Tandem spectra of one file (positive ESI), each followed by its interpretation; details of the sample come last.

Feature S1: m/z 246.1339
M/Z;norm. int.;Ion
70.0654;15;C4H8N+
72.0810;12;C4H10N+
81.0334;8;C5H5O+
84.0809;14;C5H10N+
86.0965;22;C5H12N+
87.0316;7;
98.0965;6;C6H12N+
99.0441;5;C5H7O2+
100.0757;9;C5H10NO+
112.0756;5;C6H10NO+
115.0866;6;
116.0704;5;C5H10NO2+
130.0863;7;C6H12NO2+
131.0577;19;
132.0765;8;
158.0928;8;
164.1071;6;C10H14NO+ (CH6O4 lost)
175.1190;9;
182.1175;22;C10H16NO2+ (CH2O2 + H2O lost)
186.0869;7;
186.1132;8;C9H16NO3+ (C2H4O2 lost)
200.0548;6;
200.0912;6;C9H14NO4+ (C2H6O lost)
200.1281;100;C10H18NO3+ (CH2O2 lost)
210.1122;10;C11H16NO3+ (2 H2O lost)
218.1380;10;C10H20NO4+ (CO lost)
228.1216;38;
246.1340;35;C11H20NO5+ precursor
-> The ion is C11H20NO5+. Class: Carboxylic acids and derivatives. Estimated probability 1.00. Eluted at 25 s.

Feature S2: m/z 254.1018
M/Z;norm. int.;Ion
70.0654;3;C4H8N+
84.0808;15;C5H10N+
87.0441;32;C4H7O2+
109.0760;9;
110.0602;3;C6H8NO+
118.0653;7;C8H8N+
122.0602;5;C7H8NO+
124.0393;6;C6H6NO2+
126.0547;5;C6H8NO2+
136.0755;7;C8H10NO+
140.0817;6;
150.0551;8;C8H8NO2+
151.0860;2;
153.0658;22;
153.1020;3;
164.0703;3;C9H10NO2+ (C3H6O3 lost)
167.0813;6;
168.0655;28;C8H10NO3+ (C4H6O2 lost)
169.0969;8;
182.0810;3;C9H12NO3+ (C3H4O2 lost)
190.0862;3;C11H12NO2+ (CH2O2 + H2O lost)
194.0811;5;C10H12NO3+ (C2H4O2 lost)
195.1128;6;
208.0604;11;C10H10NO4+ (C2H6O lost)
208.0958;3;C11H14NO3+ (CH2O2 lost)
218.0806;2;C12H12NO3+ (2 H2O lost)
236.0931;8;
254.1032;100;C12H16NO5+ precursor
-> The ion is C12H16NO5+. Estimated probability 0.99. Eluted at 25 s.

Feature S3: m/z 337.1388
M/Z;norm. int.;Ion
70.0655;5;C4H8N+
81.0336;3;C5H5O+
84.0809;26;C5H10N+
87.0441;4;C4H7O2+
91.9122;3;
98.0598;3;C5H8NO+
110.0711;3;
130.0866;4;C6H12NO2+
136.0752;4;C8H10NO+
138.0557;3;C7H8NO2+
153.0763;3;C5H13O5+
193.8706;3;
208.0972;2;C11H14NO3+
208.1323;3;C12H18NO2+
233.0918;5;C12H13N2O3+
251.1016;6;
319.1285;55;C16H19N2O5+ (H2O lost)
337.1397;100;C16H21N2O6+ precursor
-> Formula only (level 4): C16H20N2O6, [M+H]+. Eluted at 27 s.

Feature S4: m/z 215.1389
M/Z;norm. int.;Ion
70.0654;13;C4H8N+
72.0446;2;C3H6NO+
72.0809;7;C4H10N+
80.0495;2;C5H6N+
81.0335;4;C5H5O+
84.0809;11;C5H10N+
86.0598;2;C4H8NO+
86.0965;7;C5H12N+
98.0597;4;C5H8NO+
98.0963;2;C6H12N+
100.0755;2;C5H10NO+
112.1118;6;C7H14N+
125.0707;6;C6H9N2O+ (C4H10O2 lost)
126.0912;11;C7H12NO+ (C3H7NO2 lost)
128.1067;2;C7H14NO+ (C3H5NO2 lost)
133.0757;2;C8H9N2+ (C2H10O3 lost)
137.0706;4;C7H9N2O+ (C3H10O2 lost)
150.1023;2;
151.0865;2;C8H11N2O+ (C2H8O2 lost)
154.0865;2;C8H12NO2+ (C2H7NO lost)
161.0710;2;
168.1132;7;
169.0607;10;
169.1329;8;C9H17N2O+ (CH2O2 lost)
172.0963;4;C8H14NO3+ (C2H5N lost)
179.0804;7;
197.0919;5;
215.1390;100;C10H19N2O3+ precursor
-> Ion C10H19N2O3+, likely [M+H]+ of C10H18N2O3; structure open. Class: Carboxylic acids and derivatives. Estimated probability 0.78. Eluted at 26 s.
Possible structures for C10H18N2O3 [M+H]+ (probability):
  H-Pro-Val-OH, CC(C)C(NC(=O)C1CCCN1)C(=O)O (0.46)
  something else (0.54)

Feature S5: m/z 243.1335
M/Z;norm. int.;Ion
70.0654;29;C4H8N+
72.0812;7;C4H10N+
84.0808;19;C5H10N+
86.0601;8;C4H8NO+
86.0965;10;C5H12N+
100.0756;100;C5H10NO+
101.0790;10;
112.0866;5;
113.0710;5;C5H9N2O+
114.0664;6;
114.0917;8;C6H12NO+
115.0867;11;C5H11N2O+
116.0708;15;C5H10NO2+
128.1072;13;C7H14NO+
130.0865;8;C6H12NO2+
131.0579;5;
158.0924;22;
175.1190;14;
182.1180;8;C10H16NO2+ (CH3NO2 lost)
185.1289;8;C9H17N2O2+ (C2H2O2 lost)
186.0990;13;
186.1138;18;
200.1282;22;C10H18NO3+ (HNCO lost)
228.1346;11;
230.0899;11;
-> Ion C11H19N2O4+, likely [M+H]+ of C11H18N2O4; structure open. Estimated probability 0.93. Eluted at 25 s.

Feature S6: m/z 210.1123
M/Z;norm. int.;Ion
55.0547;10;C4H7+
82.0650;2;C5H8N+
83.0492;4;C5H7O+
84.0807;7;C5H10N+
87.0440;32;C4H7O2+
94.0648;2;C6H8N+
95.0600;3;
101.0597;23;C5H9O2+
109.0757;3;
110.0600;43;C6H8NO+
121.0642;3;C8H9O+ (C3H7NO2 lost)
122.0594;2;C7H8NO+ (C4H8O2 lost)
123.0915;8;
124.0756;37;C7H10NO+ (C4H6O2 lost)
150.0542;6;C8H8NO2+ (C3H8O lost)
150.0909;3;C9H12NO+ (C2H4O2 lost)
152.0701;4;C8H10NO2+ (C3H6O lost)
164.0698;9;C9H10NO2+ (C2H6O lost)
164.0818;11;
164.1064;3;C10H14NO+ (CH2O2 lost)
166.0854;6;C9H12NO2+ (C2H4O lost)
182.0663;6;
182.0808;13;C9H12NO3+ (C2H4 lost)
186.9667;2;
192.0650;6;
192.1013;7;C11H14NO2+ (H2O lost)
210.1119;100;C11H16NO3+ precursor
-> The ion is C11H16NO3+. Estimated probability 0.92. Eluted at 30 s.

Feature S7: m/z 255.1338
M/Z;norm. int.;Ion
70.0655;7;C4H8N+
83.0603;11;C4H7N2+
84.0808;23;C5H10N+
87.0441;15;C4H7O2+
98.0600;4;C5H8NO+
109.0765;3;C6H9N2+
110.0604;5;C6H8NO+
110.0713;3;
114.0663;3;
122.0597;3;C7H8NO+
123.0552;3;C6H7N2O+
125.0701;3;C6H9N2O+
126.0546;9;C6H8NO2+
130.0863;7;C6H12NO2+
139.0501;3;C6H7N2O2+
150.1026;4;
151.0863;2;C8H11N2O+
152.0706;4;C8H10NO2+
165.1383;3;C10H17N2+ (C2H2O4 lost)
168.0649;3;C8H10NO3+ (C4H9NO lost)
169.0972;24;C8H13N2O2+ (C4H6O2 lost)
196.0717;8;
210.0750;3;
237.0895;3;
237.1230;4;C12H17N2O3+ (H2O lost)
237.1598;2;
238.0700;4;
255.1344;100;C12H19N2O4+ precursor
-> Ion C12H19N2O4+, likely [M+H]+ of C12H18N2O4; structure open. Class: Carboxylic acids and derivatives. Estimated probability 0.73. Eluted at 27 s.
Possible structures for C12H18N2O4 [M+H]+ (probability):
  Pyridosine, Cc1cc(=O)c(O)cn1CCCCC(N)C(=O)O (0.14)
  something else (0.86)

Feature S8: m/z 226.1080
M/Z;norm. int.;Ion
55.0545;8;C4H7+
70.0651;7;C4H8N+
81.0334;7;C5H5O+
82.0652;3;C5H8N+
83.0491;6;C5H7O+
84.0808;12;C5H10N+
87.0441;26;C4H7O2+
96.0445;10;C5H6NO+
101.0596;14;C5H9O2+
108.0445;12;C6H6NO+
110.0714;10;
114.0657;5;
122.0600;14;C7H8NO+
126.0549;30;C6H8NO2+
134.0596;2;C8H8NO+ (C3H8O3 lost)
136.0750;5;C8H10NO+ (C3H6O3 lost)
140.0340;10;C6H6NO3+ (C5H10O lost)
140.0705;12;C7H10NO2+ (C4H6O2 lost)
156.0762;6;
166.0847;3;
180.0652;10;C9H10NO3+ (C2H6O lost)
180.1005;3;
182.0802;8;C9H12NO3+ (C2H4O lost)
208.0586;6;
208.0962;38;C11H14NO3+ (H2O lost)
209.0922;3;
209.1276;6;
226.1064;100;C11H16NO4+ precursor
-> The ion is C11H16NO4+. Estimated probability 0.92. Eluted at 24 s.

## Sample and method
Organism or sample type: Mus musculus
MS platform: Q Exactive
Setting: chronic disruption of rhythms
Treatment: vehicle (borate-buffered saline)
Method: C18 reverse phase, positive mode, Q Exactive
Time: day -1
Social defeat: SD
Latitude and longitude as deposited: 40.10 N, 107.25 W
Strain: C57BL/6N
Material: feces
Data set: ONR Primary - Stool
Accession: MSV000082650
